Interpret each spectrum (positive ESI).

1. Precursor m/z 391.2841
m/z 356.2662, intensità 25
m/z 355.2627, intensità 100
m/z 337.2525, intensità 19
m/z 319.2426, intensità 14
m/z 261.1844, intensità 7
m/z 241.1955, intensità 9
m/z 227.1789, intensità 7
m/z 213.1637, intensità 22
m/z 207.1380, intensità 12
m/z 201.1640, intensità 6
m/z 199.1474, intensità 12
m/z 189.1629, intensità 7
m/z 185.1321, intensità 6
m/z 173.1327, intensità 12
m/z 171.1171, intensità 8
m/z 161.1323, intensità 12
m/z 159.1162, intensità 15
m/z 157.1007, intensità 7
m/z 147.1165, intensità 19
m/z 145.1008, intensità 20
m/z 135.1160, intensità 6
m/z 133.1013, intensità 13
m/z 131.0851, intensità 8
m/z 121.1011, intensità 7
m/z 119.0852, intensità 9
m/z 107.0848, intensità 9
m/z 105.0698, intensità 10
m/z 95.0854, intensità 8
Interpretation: C24H40O5, seen as [M+H-H2O]+. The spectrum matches cholic acid, O=C(O)CCC(C)C1CCC2C3C(O)CC4CC(O)CCC4(C)C3CC(O)C12C (MSI level 2). The isomer 3a,4b,7a-trihydroxy-5b-cholanoic acid (CC(CCC(=O)O)C1CCC2C3C(O)CC4C(O)C(O)CCC4(C)C3CCC12C) fits about as well. Belongs to Steroids and steroid derivatives. Retention 4.9 min.
Assigned peaks: 355.2627 C24H35O2+ (2 H2O lost); 337.2525 C24H33O+ (3 H2O lost); 319.2426 C24H31+ (H8O4 lost); 261.1844 C17H25O2+ (C7H14O2 lost); 241.1955 C18H25+ (C6H14O4 lost); 227.1789 C17H23+ (C7H16O4 lost); 213.1637 C16H21+ (C8H18O4 lost); 207.1380 C13H19O2+ (C11H20O2 lost); 201.1640 C15H21+ (C9H18O4 lost); 199.1474 C15H19+ (C9H20O4 lost); 189.1629 C14H21+; 185.1321 C14H17+; 173.1327 C13H17+; 171.1171 C13H15+; 161.1323 C12H17+; 159.1162 C12H15+; 157.1007 C12H13+; 147.1165 C11H15+; 145.1008 C11H13+; 135.1160 C10H15+; 133.1013 C10H13+; 131.0851 C10H11+; 121.1011 C9H13+; 119.0852 C9H11+; 107.0848 C8H11+; 105.0698 C8H9+

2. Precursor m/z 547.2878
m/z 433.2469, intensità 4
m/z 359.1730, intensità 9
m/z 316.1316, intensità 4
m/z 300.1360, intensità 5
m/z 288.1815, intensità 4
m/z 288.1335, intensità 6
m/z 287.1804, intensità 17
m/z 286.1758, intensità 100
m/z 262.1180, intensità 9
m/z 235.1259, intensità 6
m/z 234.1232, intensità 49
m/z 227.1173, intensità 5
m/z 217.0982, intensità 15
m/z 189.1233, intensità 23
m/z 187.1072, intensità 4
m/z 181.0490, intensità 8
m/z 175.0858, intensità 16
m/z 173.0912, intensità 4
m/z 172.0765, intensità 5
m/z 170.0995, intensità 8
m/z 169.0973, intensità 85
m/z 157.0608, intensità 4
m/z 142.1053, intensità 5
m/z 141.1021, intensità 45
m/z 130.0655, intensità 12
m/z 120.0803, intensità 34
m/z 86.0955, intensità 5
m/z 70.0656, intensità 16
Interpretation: Likely formula C26H38N6O7 ([M+H]+, ion C26H39N6O7+). Class: Polypeptides. Estimated probability 0.99. Retention 3.7 min.
Possible structures for C26H38N6O7 [M+H]+ (probability): CC(NC(=O)C1CCCN1C(=O)C(Cc1ccccc1)NC(=O)C(N)CC(N)=O)C(=O)NC(C(=O)O)C(C)C (in silico): 0.23; other: 0.77
Assigned peaks: 288.1335 C15H18N3O3+; 286.1758 C13H24N3O4+; 262.1180 C13H16N3O3+; 234.1232 C12H16N3O2+; 227.1173 C14H15N2O+; 189.1233 C8H17N2O3+; 181.0490 C9H9O4+; 175.0858 C10H11N2O+; 169.0973 C8H13N2O2+; 157.0608 C6H9N2O3+; 141.1021 C7H13N2O+; 130.0655 C9H8N+; 120.0803 C8H10N+; 86.0955 C5H12N+; 70.0656 C4H8N+

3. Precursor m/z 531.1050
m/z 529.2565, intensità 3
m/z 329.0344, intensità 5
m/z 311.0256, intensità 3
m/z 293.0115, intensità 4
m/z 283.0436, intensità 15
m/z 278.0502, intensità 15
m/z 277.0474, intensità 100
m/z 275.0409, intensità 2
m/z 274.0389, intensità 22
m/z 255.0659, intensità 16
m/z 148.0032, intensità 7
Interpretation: Ion formula C30H20NaO8+; adduct and structure open. Estimated probability 0.99. Retention 4.4 min.
Assigned peaks: 283.0436 C12H11O8+; 277.0474 C15H10NaO4+; 255.0659 C15H11O4+

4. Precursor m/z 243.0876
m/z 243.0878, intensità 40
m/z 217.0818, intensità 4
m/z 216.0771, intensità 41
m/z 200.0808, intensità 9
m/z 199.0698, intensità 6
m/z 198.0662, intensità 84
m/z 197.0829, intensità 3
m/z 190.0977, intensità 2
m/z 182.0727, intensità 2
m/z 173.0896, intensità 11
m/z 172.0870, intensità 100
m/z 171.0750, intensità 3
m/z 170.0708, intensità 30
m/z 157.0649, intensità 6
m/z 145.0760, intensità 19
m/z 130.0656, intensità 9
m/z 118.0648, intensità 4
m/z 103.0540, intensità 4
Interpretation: Level 2: lumichrome | C12H10N4O2 | [M+H]+ | c12cc(C)c(C)cc1nc1c(=O)[nH]c(=O)[nH]c1n2. Belongs to Pteridines and derivatives. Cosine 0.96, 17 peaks. Retention 4.0 min.
Assigned peaks: 243.0878 C12H11N4O2+ precursor; 216.0771 C11H10N3O2+ (HCN lost); 200.0808 C11H10N3O+ (HNCO lost); 198.0662 C11H8N3O+ (CH3NO lost); 172.0870 C10H10N3+ (C2HNO2 lost); 170.0708 C10H8N3+ (C2H3NO2 lost); 145.0760 C9H9N2+ (C3H2N2O2 lost); 130.0656 C9H8N+ (C3H3N3O2 lost); 118.0648 C8H8N+ (C4H3N3O2 lost); 103.0540 C8H7+ (C4H4N4O2 lost)

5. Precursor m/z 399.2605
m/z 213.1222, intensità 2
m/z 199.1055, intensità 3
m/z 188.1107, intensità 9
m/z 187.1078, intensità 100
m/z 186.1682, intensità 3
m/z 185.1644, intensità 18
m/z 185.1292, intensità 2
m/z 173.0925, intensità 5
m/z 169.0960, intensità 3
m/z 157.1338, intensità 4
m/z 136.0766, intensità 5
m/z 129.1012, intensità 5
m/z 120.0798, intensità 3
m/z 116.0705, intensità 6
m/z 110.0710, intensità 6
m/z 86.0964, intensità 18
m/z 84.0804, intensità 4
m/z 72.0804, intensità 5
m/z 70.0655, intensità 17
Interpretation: Likely formula C19H34N4O5 ([M+H]+, ion C19H35N4O5+). Class: Polypeptides. Estimated probability 0.95. Retention 3.2 min.
Possible structures for C19H34N4O5 [M+H]+ (probability): CC(C)CC(N)C(=O)NC(C(=O)N1CCCC1C(=O)NC(C)C(=O)O)C(C)C (in silico): 0.06; CCC(C)C(N)C(=O)NC(C(=O)N1CCCC1C(=O)NC(C)C(=O)O)C(C)C (in silico): 0.04; CCC(C)C(NC(=O)C(N)C(C)C)C(=O)N1CCCC1C(=O)NC(C)C(=O)O (in silico): 0.04; other: 0.86
Assigned peaks: 187.1078 C8H15N2O3+; 185.1644 C10H21N2O+; 173.0925 C7H13N2O3+; 129.1012 C6H13N2O+; 116.0705 C5H10NO2+; 110.0710 C5H8N3+; 86.0964 C5H12N+; 72.0804 C4H10N+; 70.0655 C4H8N+

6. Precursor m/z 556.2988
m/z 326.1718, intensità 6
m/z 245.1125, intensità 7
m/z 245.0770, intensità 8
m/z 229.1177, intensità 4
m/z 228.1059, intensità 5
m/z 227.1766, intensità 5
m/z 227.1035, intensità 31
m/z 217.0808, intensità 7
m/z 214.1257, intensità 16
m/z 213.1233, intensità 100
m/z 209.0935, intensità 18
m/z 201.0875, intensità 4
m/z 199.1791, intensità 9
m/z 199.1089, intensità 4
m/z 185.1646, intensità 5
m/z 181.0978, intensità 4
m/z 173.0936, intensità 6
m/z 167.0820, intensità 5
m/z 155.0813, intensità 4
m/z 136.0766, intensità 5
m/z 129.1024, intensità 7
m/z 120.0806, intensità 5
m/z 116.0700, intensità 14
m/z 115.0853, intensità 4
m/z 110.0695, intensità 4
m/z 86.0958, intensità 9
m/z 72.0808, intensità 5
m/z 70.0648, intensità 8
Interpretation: Likely formula C25H41N5O9 ([M+H]+, ion C25H42N5O9+). Estimated probability 0.96. Retention 3.3 min.
Possible structures for C25H41N5O9 [M+H]+ (probability): CC(=O)NC(C(=O)NC(C(=O)NC(C(=O)N1CCCC1C(=O)N1CCCC1C(=O)O)C(C)C)C(C)O)C(C)O (in silico): 0.21; other: 0.79
Assigned peaks: 245.1125 C10H17N2O5+; 245.0770 C9H13N2O6+; 217.0808 C8H13N2O5+; 213.1233 C10H17N2O3+; 209.0935 C13H11N3+•; 185.1646 C10H21N2O+; 167.0820 C8H11N2O2+; 129.1024 C6H13N2O+; 120.0806 C8H10N+; 116.0700 C5H10NO2+; 86.0958 C5H12N+; 72.0808 C4H10N+; 70.0648 C4H8N+

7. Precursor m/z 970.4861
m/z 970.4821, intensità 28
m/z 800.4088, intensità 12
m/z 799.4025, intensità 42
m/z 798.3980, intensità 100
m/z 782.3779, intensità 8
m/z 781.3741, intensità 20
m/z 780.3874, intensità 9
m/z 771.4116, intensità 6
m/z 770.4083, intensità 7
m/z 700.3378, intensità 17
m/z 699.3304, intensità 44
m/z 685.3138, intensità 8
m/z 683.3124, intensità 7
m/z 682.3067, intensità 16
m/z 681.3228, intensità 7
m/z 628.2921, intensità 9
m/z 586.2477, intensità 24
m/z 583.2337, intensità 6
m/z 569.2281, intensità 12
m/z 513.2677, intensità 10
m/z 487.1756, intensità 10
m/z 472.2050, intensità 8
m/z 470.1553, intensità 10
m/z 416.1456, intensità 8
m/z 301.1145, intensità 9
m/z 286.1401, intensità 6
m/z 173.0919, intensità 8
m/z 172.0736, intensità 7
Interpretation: No confident match or formula. Retention 3.3 min.

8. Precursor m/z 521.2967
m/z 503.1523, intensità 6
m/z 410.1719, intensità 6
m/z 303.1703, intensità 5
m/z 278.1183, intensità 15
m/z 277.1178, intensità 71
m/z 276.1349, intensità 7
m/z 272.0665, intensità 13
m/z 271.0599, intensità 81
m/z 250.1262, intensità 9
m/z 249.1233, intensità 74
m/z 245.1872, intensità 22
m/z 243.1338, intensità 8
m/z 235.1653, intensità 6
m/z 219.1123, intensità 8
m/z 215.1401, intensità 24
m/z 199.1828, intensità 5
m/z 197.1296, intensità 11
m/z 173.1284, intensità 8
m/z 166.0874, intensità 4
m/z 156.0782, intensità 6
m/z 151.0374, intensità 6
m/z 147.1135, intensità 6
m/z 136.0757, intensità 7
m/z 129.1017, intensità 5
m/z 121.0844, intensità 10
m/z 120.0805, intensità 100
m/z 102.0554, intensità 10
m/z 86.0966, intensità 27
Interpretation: Likely formula C26H40N4O7 ([M+H]+, ion C26H41N4O7+). Estimated probability 0.93. Retention 4.2 min.
Assigned peaks: 303.1703 C17H23N2O3+; 277.1178 C14H17N2O4+; 272.0665 C13H10N3O4+; 249.1233 C13H17N2O3+; 245.1872 C15H23N3+•; 243.1338 C11H19N2O4+; 235.1653 C10H23N2O4+; 219.1123 C12H15N2O2+; 173.1284 C8H17N2O2+; 147.1135 C6H15N2O2+; 136.0757 C8H10NO+; 129.1017 C6H13N2O+; 120.0805 C8H10N+; 102.0554 C4H8NO2+; 86.0966 C5H12N+

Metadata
Source: Acinonyx jubatus
Instrument: maXis
Preparation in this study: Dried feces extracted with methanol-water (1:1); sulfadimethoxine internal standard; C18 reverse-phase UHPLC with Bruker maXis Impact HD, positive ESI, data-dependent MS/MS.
Run details: health: healthy; treatment: original diet (Special Beef); method: C18 positive ESI maXis; material: feces
Dataset: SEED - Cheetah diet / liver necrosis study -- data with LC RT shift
